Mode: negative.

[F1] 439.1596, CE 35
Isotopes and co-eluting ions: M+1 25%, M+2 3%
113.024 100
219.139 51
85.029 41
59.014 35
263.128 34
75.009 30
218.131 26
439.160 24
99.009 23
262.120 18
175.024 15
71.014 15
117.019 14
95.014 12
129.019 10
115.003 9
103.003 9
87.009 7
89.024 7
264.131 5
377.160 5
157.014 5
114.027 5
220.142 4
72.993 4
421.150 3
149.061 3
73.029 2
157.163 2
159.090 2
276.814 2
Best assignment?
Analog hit: alpha-CEHC glucuronide | Cc1c(C)c2c(c(C)c1OC1OC(C(=O)O)C(O)C(O)C1O)CCC(C)(CCC(=O)O)O2 | [M-H]- | delta -14.0157 | -CH2. That gives C21H28O10 ([M-H]-). Likely change: one CH2 fewer (demethylated form or lower homolog). Treat the relationship as a lead only. tR 6.9 min.
Peak formulas, by exact mass: 439.160 C21H27O10- (precursor) | 421.150 C21H25O9- loss of H2O | 263.128 C15H19O4- | 262.120 C15H18O4-• | 219.139 C14H19O2- | 218.131 C14H18O2-• | 175.024 C6H7O6- | 149.061 C9H9O2- | 129.019 C5H5O4- | 117.019 C4H5O4- | 115.003 C4H3O4- | 113.024 C5H5O3- | 103.003 C3H3O4- | 99.009 C4H3O3- | 95.014 C5H3O2- | 87.009 C3H3O3- | 85.029 C4H5O2- | 75.009 C2H3O3- | 72.993 C2HO3- | 71.014 C3H3O2- | 59.014 C2H3O2-

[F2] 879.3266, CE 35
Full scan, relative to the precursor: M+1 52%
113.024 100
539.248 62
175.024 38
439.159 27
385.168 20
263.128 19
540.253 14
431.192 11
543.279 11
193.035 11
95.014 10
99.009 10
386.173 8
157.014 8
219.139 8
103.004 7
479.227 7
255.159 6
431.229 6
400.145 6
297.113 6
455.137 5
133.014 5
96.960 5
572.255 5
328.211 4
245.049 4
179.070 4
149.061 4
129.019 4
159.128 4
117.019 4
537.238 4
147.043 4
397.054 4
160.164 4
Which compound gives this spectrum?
The ion is C42H55O20-. This ion alone may not settle the call. (p = 0.91). tR 6.9 min.
Peak formulas, by exact mass: 543.279 C27H43O11- | 539.248 C27H39O11- | 537.238 C20H41O16- | 479.227 C25H35O9- | 439.159 C21H27O10- | 431.229 C21H35O9- | 431.192 C20H31O10- | 297.113 C18H17O4- | 263.128 C15H19O4- | 255.159 C14H23O4- | 219.139 C14H19O2- | 193.035 C6H9O7- | 179.070 C10H11O3- | 175.024 C6H7O6- | 157.014 C6H5O5- | 149.061 C9H9O2- | 133.014 C4H5O5- | 129.019 C5H5O4- | 117.019 C4H5O4- | 113.024 C5H5O3- | 103.004 C3H3O4- | 99.009 C4H3O3- | 95.014 C5H3O2-

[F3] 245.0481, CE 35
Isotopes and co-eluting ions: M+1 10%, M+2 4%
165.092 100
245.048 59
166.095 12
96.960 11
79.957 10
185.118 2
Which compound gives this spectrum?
The ion is C10H13O5S-. Likely class: Organic sulfuric acids and derivatives. (p = 1.00). tR 6.9 min.
Peak formulas, by exact mass: 245.048 C10H13O5S- (precursor) | 165.092 C10H13O2- loss of SO3 | 96.960 HO4S-

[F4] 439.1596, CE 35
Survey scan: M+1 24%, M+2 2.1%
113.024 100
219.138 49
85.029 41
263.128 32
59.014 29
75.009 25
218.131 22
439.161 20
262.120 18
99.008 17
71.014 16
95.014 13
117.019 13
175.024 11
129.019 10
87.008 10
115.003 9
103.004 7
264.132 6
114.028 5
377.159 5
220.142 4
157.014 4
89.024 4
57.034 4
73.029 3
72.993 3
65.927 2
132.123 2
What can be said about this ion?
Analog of alpha-CEHC glucuronide (Cc1c(C)c2c(c(C)c1OC1OC(C(=O)O)C(O)C(O)C1O)CCC(C)(CCC(=O)O)O2); mass difference -14.0157, -CH2. Likely C21H28O10, observed as [M-H]-. Likely change: one CH2 fewer (demethylated form or lower homolog). Treat the relationship as a lead only. tR 6.9 min.
Peak formulas, by exact mass: 439.161 C21H27O10- (precursor) | 263.128 C15H19O4- | 262.120 C15H18O4-• | 219.138 C14H19O2- | 218.131 C14H18O2-• | 175.024 C6H7O6- | 129.019 C5H5O4- | 117.019 C4H5O4- | 115.003 C4H3O4- | 113.024 C5H5O3- | 103.004 C3H3O4- | 99.008 C4H3O3- | 95.014 C5H3O2- | 87.008 C3H3O3- | 85.029 C4H5O2- | 75.009 C2H3O3- | 72.993 C2HO3- | 71.014 C3H3O2- | 59.014 C2H3O2-

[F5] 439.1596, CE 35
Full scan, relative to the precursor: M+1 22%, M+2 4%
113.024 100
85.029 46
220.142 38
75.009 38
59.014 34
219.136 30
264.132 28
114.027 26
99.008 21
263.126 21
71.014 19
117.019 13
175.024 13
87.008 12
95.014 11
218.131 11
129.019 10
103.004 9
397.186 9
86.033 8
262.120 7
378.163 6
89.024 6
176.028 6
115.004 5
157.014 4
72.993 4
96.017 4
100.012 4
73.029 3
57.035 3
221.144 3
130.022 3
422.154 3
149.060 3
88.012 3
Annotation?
C21H27O10-; most likely C21H28O10 as [M-H]-. No structure assigned. (p = 0.98). tR 6.9 min.
Ranked candidates for C21H28O10 [M-H]-: gamma-CEHC glucuronide, Cc1c(OC2OC(C(=O)O)C(O)C(O)C2O)cc2c(c1C)OC(C)(CCC(=O)O)CC2 0.50 | not listed 0.50
Peak formulas, by exact mass: 218.131 C14H18O2-• | 175.024 C6H7O6- | 157.014 C6H5O5- | 129.019 C5H5O4- | 117.019 C4H5O4- | 115.004 C4H3O4- | 113.024 C5H5O3- | 103.004 C3H3O4- | 99.008 C4H3O3- | 95.014 C5H3O2- | 89.024 C3H5O3- | 87.008 C3H3O3- | 85.029 C4H5O2- | 75.009 C2H3O3- | 72.993 C2HO3- | 71.014 C3H3O2- | 59.014 C2H3O2-

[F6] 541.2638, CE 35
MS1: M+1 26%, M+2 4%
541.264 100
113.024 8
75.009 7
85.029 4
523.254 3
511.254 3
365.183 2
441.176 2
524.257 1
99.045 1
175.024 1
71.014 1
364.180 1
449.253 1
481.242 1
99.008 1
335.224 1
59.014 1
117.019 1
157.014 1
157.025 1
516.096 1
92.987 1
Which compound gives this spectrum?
C27H41O11-; most likely C27H42O11 as [M-H]-. No structure assigned. Likely class: Steroids and steroid derivatives. (p = 0.97). tR 6.9 min.
Ranked candidates for C27H42O11 [M-H]-: CC12CCC(OC3OC(C(=O)O)C(O)C(O)C3O)CC1CCC1C2C(O)CC2(C)C1CCC2(O)C(=O)CO 0.33 | CC12CCC(O)CC1CCC1C2C(O)CC2(C)C1CCC2(O)C(=O)COC1OC(C(=O)O)C(O)C(O)C1O 0.06 | CC12CC(=O)C(OC3OC(C(=O)O)C(O)C(O)C3O)CC1CCC1C2C(O)CC2(C)C1CCC2(O)CCO 0.05 | not listed 0.56
Peak formulas, by exact mass: 541.264 C27H41O11- (precursor) | 523.254 C27H39O10- loss of H2O | 511.254 C26H39O10- loss of CH2O | 481.242 C25H37O9- loss of C2H4O2 | 449.253 C25H37O7- loss of C2H4O4 | 441.176 C21H29O10- | 175.024 C6H7O6- | 157.014 C6H5O5- | 117.019 C4H5O4- | 113.024 C5H5O3- | 99.045 C5H7O2- | 99.008 C4H3O3- | 85.029 C4H5O2- | 75.009 C2H3O3- | 71.014 C3H3O2- | 59.014 C2H3O2-

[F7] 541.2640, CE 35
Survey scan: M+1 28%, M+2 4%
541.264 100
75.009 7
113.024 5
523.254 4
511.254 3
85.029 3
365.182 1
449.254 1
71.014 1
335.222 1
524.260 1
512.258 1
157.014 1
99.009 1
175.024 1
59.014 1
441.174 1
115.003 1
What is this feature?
C27H41O11-; most likely C27H42O11 as [M-H]-. No structure assigned. Likely class: Steroids and steroid derivatives. (p = 0.98). tR 6.9 min.
Ranked candidates for C27H42O11 [M-H]-: CC12CCC(OC3OC(C(=O)O)C(O)C(O)C3O)CC1CCC1C2C(O)CC2(C)C1CCC2(O)C(=O)CO 0.33 | CC12CCC(O)CC1CCC1C2C(O)CC2(C)C1CCC2(O)C(=O)COC1OC(C(=O)O)C(O)C(O)C1O 0.06 | CC12CC(=O)C(OC3OC(C(=O)O)C(O)C(O)C3O)CC1CCC1C2C(O)CC2(C)C1CCC2(O)CCO 0.05 | not listed 0.56
Peak formulas, by exact mass: 541.264 C27H41O11- (precursor) | 523.254 C27H39O10- loss of H2O | 511.254 C26H39O10- loss of CH2O | 449.254 C25H37O7- loss of C2H4O4 | 441.174 C21H29O10- | 365.182 C16H29O9- | 335.222 C20H31O4- | 175.024 C6H7O6- | 157.014 C6H5O5- | 115.003 C4H3O4- | 113.024 C5H5O3- | 99.009 C4H3O3- | 85.029 C4H5O2- | 75.009 C2H3O3- | 71.014 C3H3O2- | 59.014 C2H3O2-

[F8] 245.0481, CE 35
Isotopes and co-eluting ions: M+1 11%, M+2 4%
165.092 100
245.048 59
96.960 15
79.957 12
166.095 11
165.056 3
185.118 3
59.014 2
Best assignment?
The ion is C10H13O5S-. Likely class: Organic sulfuric acids and derivatives. (p = 1.00). tR 6.9 min.
Peak formulas, by exact mass: 245.048 C10H13O5S- (precursor) | 165.092 C10H13O2- loss of SO3 | 96.960 HO4S-

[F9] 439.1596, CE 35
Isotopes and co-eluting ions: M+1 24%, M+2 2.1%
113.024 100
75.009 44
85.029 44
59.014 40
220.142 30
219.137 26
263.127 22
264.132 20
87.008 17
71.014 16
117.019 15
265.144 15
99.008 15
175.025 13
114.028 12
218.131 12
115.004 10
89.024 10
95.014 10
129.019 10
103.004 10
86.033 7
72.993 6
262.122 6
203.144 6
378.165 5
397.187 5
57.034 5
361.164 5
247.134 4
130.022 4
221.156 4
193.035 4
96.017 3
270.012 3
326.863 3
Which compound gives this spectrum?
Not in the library, but it fragments like alpha-CEHC glucuronide (Cc1c(C)c2c(c(C)c1OC1OC(C(=O)O)C(O)C(O)C1O)CCC(C)(CCC(=O)O)O2) offset by -14.0157 = -CH2. That gives C21H28O10 ([M-H]-). The formula is firmer than the structure. tR 6.9 min.
Peak formulas, by exact mass: 218.131 C14H18O2-• | 175.025 C6H7O6- | 129.019 C5H5O4- | 117.019 C4H5O4- | 115.004 C4H3O4- | 113.024 C5H5O3- | 103.004 C3H3O4- | 99.008 C4H3O3- | 95.014 C5H3O2- | 87.008 C3H3O3- | 85.029 C4H5O2- | 75.009 C2H3O3- | 72.993 C2HO3- | 71.014 C3H3O2- | 59.014 C2H3O2-

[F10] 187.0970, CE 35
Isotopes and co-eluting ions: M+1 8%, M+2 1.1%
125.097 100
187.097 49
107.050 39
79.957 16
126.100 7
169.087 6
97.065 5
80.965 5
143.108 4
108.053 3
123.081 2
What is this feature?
[M-H]- of C9H16O4. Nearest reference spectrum Azelaic acid, C(CCCCCCC(=O)O)C(=O)O; the fit is partial, so an isomer is as likely. Belongs to Fatty Acyls. tR 6.9 min.
Peak formulas, by exact mass: 187.097 C9H15O4- (precursor) | 169.087 C9H13O3- loss of H2O | 143.108 C8H15O2- loss of CO2 | 125.097 C8H13O- loss of CH2O3 | 123.081 C8H11O- loss of CH2O2 + H2O | 97.065 C6H9O- loss of C3H6O3

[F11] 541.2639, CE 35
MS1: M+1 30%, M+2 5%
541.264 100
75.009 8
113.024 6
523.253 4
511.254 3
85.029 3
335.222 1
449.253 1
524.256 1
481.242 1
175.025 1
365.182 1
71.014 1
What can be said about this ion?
The ion is C27H41O11-. Likely class: Steroids and steroid derivatives. (p = 1.00). tR 6.9 min.
Peak formulas, by exact mass: 541.264 C27H41O11- (precursor) | 523.253 C27H39O10- loss of H2O | 511.254 C26H39O10- loss of CH2O | 481.242 C25H37O9- loss of C2H4O2 | 449.253 C25H37O7- loss of C2H4O4 | 365.182 C16H29O9- | 335.222 C20H31O4- | 175.025 C6H7O6- | 113.024 C5H5O3- | 85.029 C4H5O2- | 75.009 C2H3O3- | 71.014 C3H3O2-

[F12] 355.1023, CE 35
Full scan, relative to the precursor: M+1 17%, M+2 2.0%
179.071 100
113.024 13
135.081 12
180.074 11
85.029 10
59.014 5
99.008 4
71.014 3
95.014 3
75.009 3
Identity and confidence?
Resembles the [M-H]- spectrum of 4-Methylumbelliferyl glucuronide (Cc1cc(=O)oc2cc(OC3OC(C(=O)O)C(O)C(O)C3O)ccc12, m/z 351.0722); the precursor differs by +H4. Formula C16H20O9, [M-H]-. Suggests four more hydrogens. Treat the relationship as a lead only. tR 6.9 min.
Peak formulas, by exact mass: 179.071 C10H11O3- | 135.081 C9H11O- | 113.024 C5H5O3- | 99.008 C4H3O3- | 95.014 C5H3O2- | 85.029 C4H5O2- | 75.009 C2H3O3- | 71.014 C3H3O2- | 59.014 C2H3O2-

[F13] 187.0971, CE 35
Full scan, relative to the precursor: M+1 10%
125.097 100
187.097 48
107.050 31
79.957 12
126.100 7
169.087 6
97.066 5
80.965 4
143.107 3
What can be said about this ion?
C9H16O4, [M-H]-: Azelaic acid or an isomer (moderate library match). O=C(O)CCCCCCCC(=O)O. Belongs to Lipids and lipid-like molecules / Fatty Acyls. tR 6.9 min.
Peak formulas, by exact mass: 187.097 C9H15O4- (precursor) | 169.087 C9H13O3- loss of H2O | 143.107 C8H15O2- loss of CO2 | 125.097 C8H13O- loss of CH2O3 | 97.066 C6H9O- loss of C3H6O3

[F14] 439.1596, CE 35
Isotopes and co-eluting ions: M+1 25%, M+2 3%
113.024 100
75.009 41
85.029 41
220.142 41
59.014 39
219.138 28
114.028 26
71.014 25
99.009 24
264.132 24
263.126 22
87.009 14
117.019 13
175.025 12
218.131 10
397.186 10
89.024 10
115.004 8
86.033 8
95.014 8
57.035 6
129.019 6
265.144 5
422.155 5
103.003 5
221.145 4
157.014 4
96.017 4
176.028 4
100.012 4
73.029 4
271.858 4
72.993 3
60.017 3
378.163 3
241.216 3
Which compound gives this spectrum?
The ion is C21H27O10-. (p = 1.00). tR 6.9 min.
Peak formulas, by exact mass: 265.144 C15H21O4- | 219.138 C14H19O2- | 218.131 C14H18O2-• | 175.025 C6H7O6- | 157.014 C6H5O5- | 129.019 C5H5O4- | 117.019 C4H5O4- | 115.004 C4H3O4- | 113.024 C5H5O3- | 103.003 C3H3O4- | 99.009 C4H3O3- | 95.014 C5H3O2- | 89.024 C3H5O3- | 87.009 C3H3O3- | 85.029 C4H5O2- | 75.009 C2H3O3- | 71.014 C3H3O2- | 59.014 C2H3O2- | 57.035 C3H5O-

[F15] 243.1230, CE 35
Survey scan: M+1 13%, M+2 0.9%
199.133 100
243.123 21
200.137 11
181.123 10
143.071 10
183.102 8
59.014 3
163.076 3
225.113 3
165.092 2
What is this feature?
The ion is C12H19O5-. (p = 1.00). tR 6.9 min.
Peak formulas, by exact mass: 243.123 C12H19O5- (precursor) | 199.133 C11H19O3- loss of CO2 | 183.102 C10H15O3- loss of C2H4O2 | 181.123 C11H17O2- loss of CH2O3 | 143.071 C7H11O3-

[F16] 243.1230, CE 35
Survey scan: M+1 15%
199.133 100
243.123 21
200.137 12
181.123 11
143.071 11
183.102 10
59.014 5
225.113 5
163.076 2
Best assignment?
The ion is C12H19O5-. (p = 1.00). tR 6.9 min.
Peak formulas, by exact mass: 243.123 C12H19O5- (precursor) | 225.113 C12H17O4- loss of H2O | 199.133 C11H19O3- loss of CO2 | 183.102 C10H15O3- loss of C2H4O2 | 181.123 C11H17O2- loss of CH2O3 | 143.071 C7H11O3- | 59.014 C2H3O2-

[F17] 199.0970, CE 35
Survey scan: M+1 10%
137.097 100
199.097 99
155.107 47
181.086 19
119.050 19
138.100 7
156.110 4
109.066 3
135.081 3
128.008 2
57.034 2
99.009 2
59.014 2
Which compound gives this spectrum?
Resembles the [M-H]- spectrum of Dodecanedioic acid (O=C(O)CCCCCCCCCCC(=O)O, m/z 229.1445); the precursor differs by -C2H6. So [M-H]- of C10H16O4. Treat the relationship as a lead only. tR 6.9 min.
Peak formulas, by exact mass: 199.097 C10H15O4- (precursor) | 181.086 C10H13O3- loss of H2O | 155.107 C9H15O2- loss of CO2 | 137.097 C9H13O- loss of CH2O3 | 135.081 C9H11O- loss of CH2O2 + H2O | 109.066 C7H9O- loss of C3H6O3 | 57.034 C3H5O-

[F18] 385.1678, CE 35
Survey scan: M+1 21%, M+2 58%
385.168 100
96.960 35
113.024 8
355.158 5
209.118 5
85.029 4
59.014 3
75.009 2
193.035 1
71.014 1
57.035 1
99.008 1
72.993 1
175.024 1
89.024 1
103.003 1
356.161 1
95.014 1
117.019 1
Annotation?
C19H29O6S-; most likely C19H30O6S as [M-H]-. No structure assigned. (p = 0.94). tR 6.9 min.
Peak formulas, by exact mass: 385.168 C19H29O6S- (precursor) | 355.158 C18H27O5S- loss of CH2O | 209.118 C12H17O3- | 113.024 C5H5O3- | 96.960 HO4S- | 85.029 C4H5O2- | 75.009 C2H3O3- | 59.014 C2H3O2-

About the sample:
Mass spectrometer: Thermo Orbitrap Exploris 480
Run type: pooled QC
Sample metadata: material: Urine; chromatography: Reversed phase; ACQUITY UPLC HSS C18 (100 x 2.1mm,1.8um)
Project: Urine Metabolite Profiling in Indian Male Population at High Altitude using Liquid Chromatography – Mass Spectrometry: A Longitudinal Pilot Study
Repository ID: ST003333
